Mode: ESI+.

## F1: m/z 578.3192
  peak 83.0494 110 <C5H7O+>
  peak 97.0652 35
  peak 101.0599 173 <C5H9O2+>
  peak 111.0442 913 <C6H7O2+>
  peak 115.0756 185 <C6H11O2+>
  peak 129.0549 527 <C6H9O3+>
  peak 143.0705 711 <C7H11O3+>
  peak 143.1183 54
  peak 147.0652 106 <C6H11O4+>
  peak 161.0810 500 <C7H13O4+>
  peak 183.1018 335 <C10H15O3+>
  peak 201.1123 688 <C10H17O4+>
  peak 215.1282 999 <C11H19O4+>
  peak 219.1707 38
  peak 233.1380 40
  peak 255.1592 61 <C14H23O4+>
  peak 311.1499 50 <C16H23O6+>
  peak 329.1600 85 <C16H25O7+>
  peak 361.1871 186 <C17H29O8+>
  peak 401.2172 135 <C20H33O8+ (C7H15NO4 lost)>
  peak 415.2331 98 <C21H35O8+ (C6H13NO4 lost)>
  peak 543.2819 52 <C27H43O11+ (H2O + NH3 lost)>
-> C27H48NO12+; most likely C27H44O12 as [M+NH4]+. No structure assigned. Likely class: Carboxylic acids and derivatives. RT = 316 s.
Structure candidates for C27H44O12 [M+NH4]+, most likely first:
  COC(=O)CCCCC(=O)OCCCCOC(=O)CCCCC(=O)OCCCCOC(=O)CCCCC(=O)O (in silico): 0.15
  something else: 0.85

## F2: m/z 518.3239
  peak 86.0967 184 <C5H12N+>
  peak 104.1072 714 <C5H14NO+>
  peak 125.0001 74 <C2H6O4P+>
  peak 184.0737 999 <C5H15NO4P+>
  peak 500.3134 72 <C26H47NO6P+ (H2O lost)>
  peak 518.3233 175 <precursor>
-> Level 3: LPC 18:3 | C26H48NO7P | [M+H]+. The chain is known only by its carbons and double bonds. RT = 316 s

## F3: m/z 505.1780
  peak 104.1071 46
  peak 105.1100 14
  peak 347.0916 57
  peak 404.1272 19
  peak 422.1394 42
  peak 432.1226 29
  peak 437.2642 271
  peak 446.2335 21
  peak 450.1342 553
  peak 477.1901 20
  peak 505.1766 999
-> Unassigned. RT = 329 s

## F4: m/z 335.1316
  peak 107.0492 43 <C7H7O+>
  peak 109.0287 102 <C6H5O2+>
  peak 111.0441 81 <C6H7O2+>
  peak 121.0398 113
  peak 151.0755 50 <C9H11O2+ (C9H12O2S lost)>
  peak 153.0910 59 <C9H13O2+ (C9H10O2S lost)>
  peak 156.9958 941 <C6H5O3S+ (C12H18O lost)>
  peak 163.0870 211
  peak 199.0426 473 <C9H11O3S+ (C9H12O lost)>
  peak 251.0383 108 <C12H11O4S+ (C6H12 lost)>
  peak 293.0849 243 <C15H17O4S+ (C3H6 lost)>
  peak 335.1317 999 <precursor>
-> C18H23O4S+; most likely C18H22O4S as [M+H]+. No structure assigned. Likely class: Benzene and substituted derivatives. RT = 331 s.
Structure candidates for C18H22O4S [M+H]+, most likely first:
  1-propoxy-4-(4-propoxyphenyl)sulfonylbenzene, CCCOc1ccc(S(=O)(=O)c2ccc(OCCC)cc2)cc1: 0.20
  CC(C)c1cc(S(=O)(=O)c2ccc(O)c(C(C)C)c2)ccc1O: 0.04
  something else: 0.76

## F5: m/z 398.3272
  peak 85.0286 999 <C4H5O2+>
  peak 144.1023 35
  peak 219.2110 22
  peak 237.2211 20
  peak 339.2535 50 <C20H35O4+ (C3H9N lost)>
  peak 357.1133 187
  peak 398.3272 679 <precursor>
-> C23H44NO4+; most likely C23H44NO4 as [M]+. No structure assigned. RT = 333 s

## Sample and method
Species: Mus musculus
Acquired on: Q Exactive
Material: feces
Data set: IHCair BSH mouse fecal QE
